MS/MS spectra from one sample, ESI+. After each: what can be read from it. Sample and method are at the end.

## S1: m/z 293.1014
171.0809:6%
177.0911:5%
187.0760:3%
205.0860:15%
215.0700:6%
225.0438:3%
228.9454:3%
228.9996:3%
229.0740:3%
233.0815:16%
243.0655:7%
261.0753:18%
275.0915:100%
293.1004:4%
The ion is C15H17O6+. tR 9.8 min.
Fragment ions: 171.0809 = C12H11O+ loss of C3H6O5; 177.0911 = C11H13O2+ loss of C4H4O4; 205.0860 = C12H13O3+ loss of C3H4O3; 233.0815 = C13H13O4+ loss of C2H4O2; 243.0655 = C14H11O4+ loss of CH6O2; 275.0915 = C15H15O5+ loss of H2O; 293.1004 = precursor

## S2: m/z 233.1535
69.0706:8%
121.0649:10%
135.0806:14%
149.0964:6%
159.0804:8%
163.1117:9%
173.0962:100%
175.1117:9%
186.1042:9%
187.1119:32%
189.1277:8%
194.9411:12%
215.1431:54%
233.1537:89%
The ion is C15H21O2+. tR 9.8 min.
Fragment ions: 69.0706 = C5H9+ loss of C10H12O2; 121.0649 = C8H9O+ loss of C7H12O; 135.0806 = C9H11O+ loss of C6H10O; 149.0964 = C10H13O+ loss of C5H8O; 159.0804 = C11H11O+ loss of C4H10O; 163.1117 = C11H15O+ loss of C4H6O; 173.0962 = C12H13O+ loss of C3H8O; 175.1117 = C12H15O+ loss of C3H6O; 187.1119 = C13H15O+ loss of C2H6O; 189.1277 = C13H17O+ loss of C2H4O; 215.1431 = C15H19O+ loss of H2O; 233.1537 = precursor

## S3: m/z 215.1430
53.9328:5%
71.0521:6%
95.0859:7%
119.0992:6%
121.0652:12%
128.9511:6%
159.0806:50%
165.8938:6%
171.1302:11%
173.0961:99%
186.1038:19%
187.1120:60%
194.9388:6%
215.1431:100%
The ion is C15H19O+. tR 9.8 min.
Fragment ions: 95.0859 = C7H11+ loss of C8H8O; 121.0652 = C8H9O+ loss of C7H10; 159.0806 = C11H11O+ loss of C4H8; 173.0961 = C12H13O+ loss of C3H6; 186.1038 = C13H14O+•; 187.1120 = C13H15O+ loss of C2H4; 215.1431 = precursor

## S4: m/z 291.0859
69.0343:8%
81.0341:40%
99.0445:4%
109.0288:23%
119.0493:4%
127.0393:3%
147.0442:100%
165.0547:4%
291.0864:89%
The ion is C15H15O6+. Class: Cinnamic acids and derivatives. tR 10.1 min.
Fragment ions: 69.0343 = C4H5O+; 81.0341 = C5H5O+; 109.0288 = C6H5O2+ loss of C9H10O4; 147.0442 = C9H7O2+ loss of C6H8O4; 291.0864 = precursor

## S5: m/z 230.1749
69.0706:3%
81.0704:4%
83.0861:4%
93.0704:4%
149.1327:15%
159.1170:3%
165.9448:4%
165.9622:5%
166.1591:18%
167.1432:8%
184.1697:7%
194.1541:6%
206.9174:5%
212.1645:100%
Likely formula C12H23NO3 ([M+H]+, ion C12H24NO3+). Class: Fatty Acyls. tR 10.4 min.
Fragment ions: 81.0704 = C6H9+ loss of C6H15NO3; 83.0861 = C6H11+ loss of C6H13NO3; 149.1327 = C11H17+ loss of CH7NO3; 166.1591 = C11H20N+ loss of CH2O2 + H2O; 167.1432 = C11H19O+ loss of CH5NO2; 184.1697 = C11H22NO+ loss of CH2O2; 194.1541 = C12H20NO+ loss of 2 H2O; 212.1645 = C12H22NO2+ loss of H2O
Chance of each structure for C12H23NO3 [M+H]+: 12-amino-12-oxododecanoic acid, NC(=O)CCCCCCCCCCC(=O)O (in silico), p=21%; none of these, p=79%

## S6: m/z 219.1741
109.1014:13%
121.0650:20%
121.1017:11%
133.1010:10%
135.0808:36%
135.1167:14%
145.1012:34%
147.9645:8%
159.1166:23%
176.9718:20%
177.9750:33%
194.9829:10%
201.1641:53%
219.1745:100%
The ion is C15H23O+. tR 10.4 min.
Fragment ions: 109.1014 = C8H13+ loss of C7H10O; 121.0650 = C8H9O+ loss of C7H14; 121.1017 = C9H13+ loss of C6H10O; 133.1010 = C10H13+ loss of C5H10O; 135.0808 = C9H11O+ loss of C6H12; 135.1167 = C10H15+ loss of C5H8O; 145.1012 = C11H13+ loss of C4H10O; 159.1166 = C12H15+ loss of C3H8O; 201.1641 = C15H21+ loss of H2O; 219.1745 = precursor
Chance of each structure for C15H22O [M+H]+: Nootkatone, C=C(C)C1CCC2=CC(=O)CC(C)C2(C)C1, p=14%; none of these, p=86%

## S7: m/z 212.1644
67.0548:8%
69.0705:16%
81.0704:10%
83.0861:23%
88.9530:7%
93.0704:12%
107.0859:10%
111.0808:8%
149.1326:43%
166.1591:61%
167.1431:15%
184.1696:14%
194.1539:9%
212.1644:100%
The ion is C12H22NO2+. tR 10.4 min.
Fragment ions: 67.0548 = C5H7+ loss of C7H15NO2; 69.0705 = C5H9+ loss of C7H13NO2; 81.0704 = C6H9+ loss of C6H13NO2; 83.0861 = C6H11+ loss of C6H11NO2; 93.0704 = C7H9+ loss of C5H13NO2; 107.0859 = C8H11+ loss of C4H11NO2; 111.0808 = C7H11O+ loss of C5H11NO; 149.1326 = C11H17+ loss of CH5NO2; 166.1591 = C11H20N+ loss of CH2O2; 167.1431 = C11H19O+ loss of CH3NO; 184.1696 = C11H22NO+ loss of CO; 194.1539 = C12H20NO+ loss of H2O; 212.1644 = precursor

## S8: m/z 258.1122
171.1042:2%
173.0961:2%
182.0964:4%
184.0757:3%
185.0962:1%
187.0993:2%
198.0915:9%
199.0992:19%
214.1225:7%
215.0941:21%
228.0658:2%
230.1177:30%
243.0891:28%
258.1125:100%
The ion is C15H16NO3+. tR 10.7 min.
Fragment ions: 173.0961 = C12H13O+ loss of C3H3NO2; 182.0964 = C13H12N+ loss of C2H4O3; 184.0757 = C12H10NO+ loss of C3H6O2; 185.0962 = C13H13O+ loss of C2H3NO2; 198.0915 = C13H12NO+ loss of C2H4O2; 199.0992 = C13H13NO+•; 214.1225 = C14H16NO+ loss of CO2; 215.0941 = C13H13NO2+•; 228.0658 = C13H10NO3+ loss of C2H6; 230.1177 = C14H16NO2+ loss of CO; 243.0891 = C14H13NO3+•; 258.1125 = precursor

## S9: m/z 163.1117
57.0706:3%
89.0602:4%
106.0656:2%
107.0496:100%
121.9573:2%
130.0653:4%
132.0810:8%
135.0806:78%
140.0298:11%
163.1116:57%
The ion is C11H15O+. tR 11.3 min.
Fragment ions: 107.0496 = C7H7O+ loss of C4H8; 135.0806 = C9H11O+ loss of C2H4; 163.1116 = precursor
Chance of each structure for C11H16O2 [M+H-H2O]+: 1-(4-ethoxyphenyl)propan-1-ol, CCOc1ccc(C(O)CC)cc1, p=18%; none of these, p=82%

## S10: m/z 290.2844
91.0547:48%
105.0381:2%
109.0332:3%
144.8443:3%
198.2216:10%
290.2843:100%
The ion is C20H36N+. tR 11.4 min.
Fragment ions: 91.0547 = C7H7+ loss of C13H29N; 198.2216 = C13H28N+ loss of C7H8; 290.2843 = precursor

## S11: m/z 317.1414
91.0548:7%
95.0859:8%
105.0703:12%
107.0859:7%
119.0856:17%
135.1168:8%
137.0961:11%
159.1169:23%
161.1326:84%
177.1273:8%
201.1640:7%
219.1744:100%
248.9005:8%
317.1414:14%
The ion is C15H25O5S+. tR 11.5 min.
Fragment ions: 91.0548 = C7H7+; 95.0859 = C7H11+; 105.0703 = C8H9+; 107.0859 = C8H11+; 119.0856 = C9H11+ loss of C6H14O5S; 135.1168 = C10H15+ loss of C5H10O5S; 137.0961 = C9H13O+ loss of C6H12O4S; 159.1169 = C12H15+ loss of C3H10O5S; 161.1326 = C12H17+ loss of C3H8O5S; 177.1273 = C12H17O+ loss of C3H8O4S; 219.1744 = C15H23O+ loss of H2O4S; 317.1414 = precursor

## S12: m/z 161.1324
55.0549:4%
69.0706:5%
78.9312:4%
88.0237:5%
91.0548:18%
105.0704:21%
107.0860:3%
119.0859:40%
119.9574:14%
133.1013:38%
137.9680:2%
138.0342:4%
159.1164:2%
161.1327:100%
The ion is C12H17+. May be an in-source fragment of S11. tR 11.6 min.
Fragment ions: 55.0549 = C4H7+ loss of C8H10; 69.0706 = C5H9+ loss of C7H8; 91.0548 = C7H7+ loss of C5H10; 105.0704 = C8H9+ loss of C4H8; 107.0860 = C8H11+ loss of C4H6; 119.0859 = C9H11+ loss of C3H6; 133.1013 = C10H13+ loss of C2H4; 161.1327 = precursor

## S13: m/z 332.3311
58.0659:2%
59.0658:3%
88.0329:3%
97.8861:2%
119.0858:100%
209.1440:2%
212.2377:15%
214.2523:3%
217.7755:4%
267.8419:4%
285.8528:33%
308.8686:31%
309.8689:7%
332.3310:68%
The ion is C23H42N+. tR 12.0 min.
Fragment ions: 119.0858 = C9H11+; 212.2377 = C14H30N+ loss of C9H12; 332.3310 = precursor

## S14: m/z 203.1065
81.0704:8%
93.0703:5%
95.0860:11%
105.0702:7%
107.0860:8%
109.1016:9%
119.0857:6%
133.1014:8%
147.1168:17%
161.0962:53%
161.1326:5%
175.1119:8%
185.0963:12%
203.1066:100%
The ion is C13H15O2+. tR 12.2 min.
Fragment ions: 81.0704 = C6H9+ loss of C7H6O2; 93.0703 = C7H9+ loss of C6H6O2; 95.0860 = C7H11+ loss of C6H4O2; 105.0702 = C8H9+ loss of C5H6O2; 107.0860 = C8H11+ loss of C5H4O2; 119.0857 = C9H11+ loss of C4H4O2; 133.1014 = C10H13+ loss of C3H2O2; 147.1168 = C11H15+ loss of C2O2; 161.0962 = C11H13O+ loss of C2H2O; 175.1119 = C12H15O+ loss of CO; 185.0963 = C13H13O+ loss of H2O; 203.1066 = precursor

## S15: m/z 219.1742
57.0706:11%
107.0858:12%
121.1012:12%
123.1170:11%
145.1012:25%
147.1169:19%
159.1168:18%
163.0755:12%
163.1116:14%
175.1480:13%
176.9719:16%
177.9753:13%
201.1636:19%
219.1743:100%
The ion is C15H23O+. tR 12.3 min.
Fragment ions: 57.0706 = C4H9+ loss of C11H14O; 107.0858 = C8H11+ loss of C7H12O; 121.1012 = C9H13+ loss of C6H10O; 123.1170 = C9H15+ loss of C6H8O; 145.1012 = C11H13+ loss of C4H10O; 147.1169 = C11H15+ loss of C4H8O; 159.1168 = C12H15+ loss of C3H8O; 163.1116 = C11H15O+ loss of C4H8; 175.1480 = C13H19+ loss of C2H4O; 201.1636 = C15H21+ loss of H2O; 219.1743 = precursor

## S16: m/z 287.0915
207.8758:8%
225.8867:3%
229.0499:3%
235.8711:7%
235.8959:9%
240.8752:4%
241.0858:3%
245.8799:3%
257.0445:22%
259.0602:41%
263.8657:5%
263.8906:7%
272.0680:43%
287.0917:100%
The ion is C16H15O5+. tR 12.5 min.
Fragment ions: 229.0499 = C13H9O4+ loss of C3H6O; 257.0445 = C14H9O5+ loss of C2H6; 259.0602 = C14H11O5+ loss of C2H4; 272.0680 = C15H12O5+•; 287.0917 = precursor

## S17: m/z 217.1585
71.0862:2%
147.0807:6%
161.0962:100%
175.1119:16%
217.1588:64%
The ion is C15H21O+. tR 12.5 min.
Fragment ions: 147.0807 = C10H11O+ loss of C5H10; 161.0962 = C11H13O+ loss of C4H8; 175.1119 = C12H15O+ loss of C3H6; 217.1588 = precursor

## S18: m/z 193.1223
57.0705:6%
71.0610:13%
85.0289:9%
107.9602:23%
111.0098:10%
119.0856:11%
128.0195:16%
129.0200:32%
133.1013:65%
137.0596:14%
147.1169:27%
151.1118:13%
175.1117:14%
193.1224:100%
The ion is C12H17O2+. tR 13.0 min.
Fragment ions: 57.0705 = C4H9+ loss of C8H8O2; 85.0289 = C4H5O2+ loss of C8H12; 119.0856 = C9H11+ loss of C3H6O2; 133.1013 = C10H13+ loss of C2H4O2; 137.0596 = C8H9O2+ loss of C4H8; 147.1169 = C11H15+ loss of CH2O2; 151.1118 = C10H15O+ loss of C2H2O; 175.1117 = C12H15O+ loss of H2O; 193.1224 = precursor

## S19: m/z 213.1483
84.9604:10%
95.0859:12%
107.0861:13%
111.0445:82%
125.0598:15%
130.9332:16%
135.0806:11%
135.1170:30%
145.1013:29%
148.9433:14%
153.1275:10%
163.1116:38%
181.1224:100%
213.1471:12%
Likely formula C12H20O3 ([M+H]+, ion C12H21O3+). tR 13.2 min.
Fragment ions: 95.0859 = C7H11+ loss of C5H10O3; 107.0861 = C8H11+ loss of C4H10O3; 111.0445 = C6H7O2+ loss of C6H14O; 125.0598 = C7H9O2+ loss of C5H12O; 135.0806 = C9H11O+ loss of C3H10O2; 135.1170 = C10H15+ loss of C2H6O3; 145.1013 = C11H13+ loss of CH8O3; 153.1275 = C10H17O+ loss of C2H4O2; 163.1116 = C11H15O+ loss of CH6O2; 181.1224 = C11H17O2+ loss of CH4O; 213.1471 = precursor
Chance of each structure for C12H20O3 [M+H]+: 3-hexylidene-4-methoxy-5-methyloxolan-2-one, CCCCCC=C1C(=O)OC(C)C1OC, p=6%; 3-hexan-2-yl-4-(methoxymethyl)-2H-furan-5-one, CCCCC(C)C1=C(COC)C(=O)OC1, p=4%; 5-methoxy-3,4-dimethyl-5-pentylfuran-2-one, CCCCCC1(OC)OC(=O)C(C)=C1C, p=4%; none of these, p=86%

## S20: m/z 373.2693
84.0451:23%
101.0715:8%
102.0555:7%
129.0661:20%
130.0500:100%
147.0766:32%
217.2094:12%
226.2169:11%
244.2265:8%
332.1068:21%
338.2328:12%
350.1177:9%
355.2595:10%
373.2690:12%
Likely formula C19H36N2O5 ([M+H]+, ion C19H37N2O5+). tR 13.5 min.
Fragment ions: 84.0451 = C4H6NO+; 101.0715 = C4H9N2O+; 102.0555 = C4H8NO2+; 129.0661 = C5H9N2O2+; 130.0500 = C5H8NO3+; 147.0766 = C5H11N2O3+; 226.2169 = C14H28NO+ loss of C5H9NO4; 338.2328 = C19H32NO4+ loss of H2O + NH3; 355.2595 = C19H35N2O4+ loss of H2O; 373.2690 = precursor
Chance of each structure for C19H36N2O5 [M+H]+: 3-hydroxytetradecanoyl glutamine, CCCCCCCCCCCC(O)CC(=O)NC(CCC(N)=O)C(=O)O (in silico), p=12%; none of these, p=88%

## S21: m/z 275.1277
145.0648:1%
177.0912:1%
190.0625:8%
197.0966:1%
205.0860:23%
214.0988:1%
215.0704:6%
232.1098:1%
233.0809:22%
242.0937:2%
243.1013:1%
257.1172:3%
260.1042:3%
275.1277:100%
The ion is C16H19O4+. tR 13.9 min.
Fragment ions: 145.0648 = C10H9O+ loss of C6H10O3; 177.0912 = C11H13O2+ loss of C5H6O2; 190.0625 = C11H10O3+•; 197.0966 = C14H13O+ loss of C2H6O3; 205.0860 = C12H13O3+ loss of C4H6O; 215.0704 = C13H11O3+ loss of C3H8O; 233.0809 = C13H13O4+ loss of C3H6; 275.1277 = precursor

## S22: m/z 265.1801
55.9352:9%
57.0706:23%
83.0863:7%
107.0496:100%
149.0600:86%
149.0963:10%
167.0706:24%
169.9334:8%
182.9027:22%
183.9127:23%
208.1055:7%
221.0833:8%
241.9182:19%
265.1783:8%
Likely formula C16H24O3 ([M+H]+, ion C16H25O3+). tR 14.0 min.
Fragment ions: 57.0706 = C4H9+; 83.0863 = C6H11+ loss of C10H14O3; 107.0496 = C7H7O+ loss of C9H18O2; 149.0600 = C9H9O2+ loss of C7H16O; 149.0963 = C10H13O+ loss of C6H12O2; 167.0706 = C9H11O3+ loss of C7H14; 265.1783 = precursor
Chance of each structure for C16H24O3 [M+H]+: CCCCCCCOC(=O)CCc1ccc(O)cc1 (in silico), p=15%; none of these, p=85%

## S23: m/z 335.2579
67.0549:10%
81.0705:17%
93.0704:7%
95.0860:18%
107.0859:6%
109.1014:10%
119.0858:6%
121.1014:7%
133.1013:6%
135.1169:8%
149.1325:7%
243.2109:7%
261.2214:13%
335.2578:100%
The ion is C21H35O3+. tR 14.3 min.
Fragment ions: 67.0549 = C5H7+; 81.0705 = C6H9+; 93.0704 = C7H9+; 95.0860 = C7H11+; 107.0859 = C8H11+; 109.1014 = C8H13+; 119.0858 = C9H11+; 121.1014 = C9H13+; 133.1013 = C10H13+; 135.1169 = C10H15+; 149.1325 = C11H17+ loss of C10H18O3; 243.2109 = C18H27+ loss of C3H8O3; 261.2214 = C18H29O+ loss of C3H6O2; 335.2578 = precursor

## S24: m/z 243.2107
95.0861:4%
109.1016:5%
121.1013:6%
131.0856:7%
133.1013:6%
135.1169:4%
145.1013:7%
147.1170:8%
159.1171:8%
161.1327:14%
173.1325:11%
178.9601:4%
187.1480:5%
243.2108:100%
The ion is C18H27+. tR 14.3 min.
Fragment ions: 95.0861 = C7H11+ loss of C11H16; 109.1016 = C8H13+ loss of C10H14; 121.1013 = C9H13+ loss of C9H14; 131.0856 = C10H11+ loss of C8H16; 133.1013 = C10H13+ loss of C8H14; 135.1169 = C10H15+ loss of C8H12; 145.1013 = C11H13+ loss of C7H14; 147.1170 = C11H15+ loss of C7H12; 159.1171 = C12H15+ loss of C6H12; 161.1327 = C12H17+ loss of C6H10; 173.1325 = C13H17+ loss of C5H10; 187.1480 = C14H19+ loss of C4H8; 243.2108 = precursor
Chance of each structure for C18H28O [M+H-H2O]+: CCC=CCC=CCC=CC=CC(O)CC=CCC (in silico), p=4%; CCC=CCC=CC=CC(O)CC=CCC=CCC (in silico), p=3%; CCC=CCC=CCC=CCC=CC=CC(O)CC (in silico), p=3%; none of these, p=90%

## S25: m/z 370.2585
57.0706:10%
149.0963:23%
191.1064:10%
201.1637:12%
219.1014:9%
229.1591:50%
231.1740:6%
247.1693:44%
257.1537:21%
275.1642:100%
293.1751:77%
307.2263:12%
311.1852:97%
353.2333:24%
Likely formula C20H32O5 ([M+NH4]+, ion C20H36NO5+). tR 14.5 min.
Fragment ions: 57.0706 = C4H9+; 149.0963 = C10H13O+; 201.1637 = C15H21+ loss of C5H15NO5; 257.1537 = C17H21O2+ loss of C3H15NO3; 275.1642 = C17H23O3+ loss of C3H13NO2; 293.1751 = C17H25O4+ loss of C3H11NO; 353.2333 = C20H33O5+ loss of NH3

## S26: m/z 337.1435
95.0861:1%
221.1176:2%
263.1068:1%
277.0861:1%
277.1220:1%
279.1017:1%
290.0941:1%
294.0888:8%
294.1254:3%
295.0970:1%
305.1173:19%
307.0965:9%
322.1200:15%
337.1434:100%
The ion is C21H21O4+. tR 15.1 min.
Fragment ions: 95.0861 = C7H11+; 221.1176 = C13H17O3+ loss of C8H4O; 263.1068 = C18H15O2+ loss of C3H6O2; 277.0861 = C18H13O3+ loss of C3H8O; 279.1017 = C18H15O3+ loss of C3H6O; 294.0888 = C18H14O4+•; 294.1254 = C19H18O3+•; 295.0970 = C18H15O4+ loss of C3H6; 305.1173 = C20H17O3+ loss of CH4O; 337.1434 = precursor

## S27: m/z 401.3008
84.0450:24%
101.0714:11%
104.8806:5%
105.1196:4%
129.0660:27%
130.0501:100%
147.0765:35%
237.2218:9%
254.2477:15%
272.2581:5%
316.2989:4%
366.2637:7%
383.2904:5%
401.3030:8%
Likely formula C21H40N2O5 ([M+H]+, ion C21H41N2O5+). Class: Carboxylic acids and derivatives. tR 15.1 min.
Fragment ions: 84.0450 = C4H6NO+; 101.0714 = C4H9N2O+; 129.0660 = C5H9N2O2+; 130.0501 = C5H8NO3+; 147.0765 = C5H11N2O3+; 237.2218 = C16H29O+ loss of C5H12N2O4; 401.3030 = precursor
Chance of each structure for C21H40N2O5 [M+H]+: CCCCCCCCC(O)CCCCCCC(=O)NC(CCC(N)=O)C(=O)O (in silico), p=9%; 3-hydroxyhexadecanoyl glutamine, CCCCCCCCCCCCCC(O)CC(=O)NC(CCC(N)=O)C(=O)O (in silico), p=7%; NC(=O)CCC(NC(=O)CCCCCCCCCCCCCCCO)C(=O)O (in silico), p=5%; none of these, p=79%

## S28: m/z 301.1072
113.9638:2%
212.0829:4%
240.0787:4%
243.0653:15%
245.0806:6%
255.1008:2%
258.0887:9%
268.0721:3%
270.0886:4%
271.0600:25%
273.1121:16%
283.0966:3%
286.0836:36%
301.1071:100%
Likely formula C17H16O5 ([M+H]+, ion C17H17O5+). tR 15.1 min.
Fragment ions: 243.0653 = C14H11O4+ loss of C3H6O; 258.0887 = C15H14O4+•; 283.0966 = C17H15O4+ loss of H2O; 286.0836 = C16H14O5+•; 301.1071 = precursor
Chance of each structure for C17H16O5 [M+H]+: 2,4-dihydroxy-3,7-dimethoxy-6,9-dimethylphenalen-1-one, COC1=C(O)C(=O)c2c(C)cc(OC)c3c(C)cc(O)c1c23, p=16%; COC1=CC(=O)c2cc3c(c(OC)c2C1=O)C=C(C)OC3C (in silico), p=3%; none of these, p=81%

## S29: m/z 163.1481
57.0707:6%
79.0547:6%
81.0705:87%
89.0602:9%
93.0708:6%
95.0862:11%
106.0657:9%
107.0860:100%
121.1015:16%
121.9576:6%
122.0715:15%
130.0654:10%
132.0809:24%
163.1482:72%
The ion is C12H19+. tR 15.3 min.
Fragment ions: 57.0707 = C4H9+ loss of C8H10; 79.0547 = C6H7+ loss of C6H12; 81.0705 = C6H9+ loss of C6H10; 93.0708 = C7H9+ loss of C5H10; 95.0862 = C7H11+ loss of C5H8; 107.0860 = C8H11+ loss of C4H8; 121.1015 = C9H13+ loss of C3H6; 163.1482 = precursor

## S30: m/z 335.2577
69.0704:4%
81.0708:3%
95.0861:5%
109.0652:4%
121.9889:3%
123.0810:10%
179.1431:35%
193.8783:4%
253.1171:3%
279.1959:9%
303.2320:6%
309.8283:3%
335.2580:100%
The ion is C21H35O3+. tR 15.8 min.
Fragment ions: 69.0704 = C5H9+; 81.0708 = C6H9+; 95.0861 = C7H11+; 109.0652 = C7H9O+; 123.0810 = C8H11O+; 179.1431 = C12H19O+ loss of C9H16O2; 279.1959 = C17H27O3+ loss of C4H8; 303.2320 = C20H31O2+ loss of CH4O; 335.2580 = precursor

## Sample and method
Organism or sample type: Gossypium
Acquired on: Q Exactive
Preparation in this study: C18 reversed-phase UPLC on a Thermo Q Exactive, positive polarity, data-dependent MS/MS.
Material: cotton leaves
Method: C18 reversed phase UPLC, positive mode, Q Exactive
Dataset: Massive Cotton pos gutcontent faeces
MassIVE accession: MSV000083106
